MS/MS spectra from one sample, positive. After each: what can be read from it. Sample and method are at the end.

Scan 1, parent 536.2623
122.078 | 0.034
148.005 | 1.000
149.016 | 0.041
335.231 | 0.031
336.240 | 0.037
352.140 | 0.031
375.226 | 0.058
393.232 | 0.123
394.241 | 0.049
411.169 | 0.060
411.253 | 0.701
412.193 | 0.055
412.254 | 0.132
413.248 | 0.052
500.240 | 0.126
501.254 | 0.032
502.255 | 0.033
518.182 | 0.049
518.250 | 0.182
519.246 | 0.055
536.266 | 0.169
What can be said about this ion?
C26H43NO7S, [M+Na]+: CC(CCC(=O)NCCS(=O)(=O)O)C1CCC2C3C(O)CC4CC(=O)CCC4(C)C3CC(O)C12C or an isomer (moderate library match). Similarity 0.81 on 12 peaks. Eluted at 4.0 min.
Peaks: 536.266: C26H43NNaO7S+ precursor; 412.254: C22H38NO4S+; 336.240: C16H34NO6+

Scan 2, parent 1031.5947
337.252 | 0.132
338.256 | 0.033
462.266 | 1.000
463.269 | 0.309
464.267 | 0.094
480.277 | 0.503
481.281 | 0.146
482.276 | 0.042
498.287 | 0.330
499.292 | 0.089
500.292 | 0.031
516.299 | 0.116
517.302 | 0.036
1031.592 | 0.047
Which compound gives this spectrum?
The ion is C52H91N2O14S2+. Class: Steroids and steroid derivatives. (p = 1.00). Eluted at 4.3 min.

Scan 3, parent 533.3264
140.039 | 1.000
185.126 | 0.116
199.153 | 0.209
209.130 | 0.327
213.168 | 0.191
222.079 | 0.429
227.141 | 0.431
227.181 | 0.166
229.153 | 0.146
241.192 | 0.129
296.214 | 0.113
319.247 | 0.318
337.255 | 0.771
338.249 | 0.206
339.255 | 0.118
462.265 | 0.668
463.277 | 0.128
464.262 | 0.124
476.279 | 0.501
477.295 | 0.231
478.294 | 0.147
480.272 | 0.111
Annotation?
[M+NH4]+ of C26H45NO7S: Taurocholic acid, CC(CCC(=O)NCCS(=O)(=O)O)C1CCC2C3C(O)CC4CC(O)CCC4(C)C3CC(O)C12C, or an isomer much like it. Class: Steroids and steroid derivatives. (p = 0.93). Eluted at 4.4 min.
Chance of each structure for C26H45NO7S [M+NH4]+: Taurocholic acid, CC(CCC(=O)NCCS(=O)(=O)O)C1CCC2C3C(O)CC4CC(O)CCC4(C)C3CC(O)C12C, p=48%; CC(CCC(=O)NCCS(=O)(=O)O)C1CCC2C3(O)CCC4CC(O)CCC4(C)C3CC(O)C12C, p=7%; CC(CCC(=O)NCCS(=O)(=O)O)C1CCC2C3CC(O)C4CC(O)CCC4(C)C3CC(O)C12C, p=5%; CC(CCC(=O)N(C)CCS(=O)(=O)O)C1CCC2C1C(O)CC1C2C(O)CC2CC(O)CCC21C (in silico), p=3%; not listed, p=37%
Peaks: 477.295: C23H45N2O6S+; 462.265: C26H40NO4S+; 229.153: C11H21N2O3+; 227.141: C16H19O+; 222.079: C8H16NO4S+; 213.168: C13H25S+; 199.153: C12H23S+

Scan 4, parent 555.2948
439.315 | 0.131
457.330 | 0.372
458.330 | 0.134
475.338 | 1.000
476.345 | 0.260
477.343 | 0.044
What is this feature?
Ion C27H48NaO8S+, likely [M+Na]+ of C27H48O8S; structure open. Class: Steroids and steroid derivatives. (p = 0.98). Eluted at 4.9 min.
Peaks: 475.338: C27H48NaO5+; 457.330: C27H46NaO4+

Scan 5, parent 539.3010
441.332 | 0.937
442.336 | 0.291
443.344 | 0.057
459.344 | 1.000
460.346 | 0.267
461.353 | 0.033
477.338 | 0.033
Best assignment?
Ion C27H48NaO7S+, likely [M+Na]+ of C27H48O7S; structure open. Class: Steroids and steroid derivatives. (p = 0.98). Eluted at 5.4 min.
Peaks: 459.344: C27H48NaO4+; 441.332: C27H46NaO3+

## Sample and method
Source given for the study: animalia
MS platform: maXis
Preparation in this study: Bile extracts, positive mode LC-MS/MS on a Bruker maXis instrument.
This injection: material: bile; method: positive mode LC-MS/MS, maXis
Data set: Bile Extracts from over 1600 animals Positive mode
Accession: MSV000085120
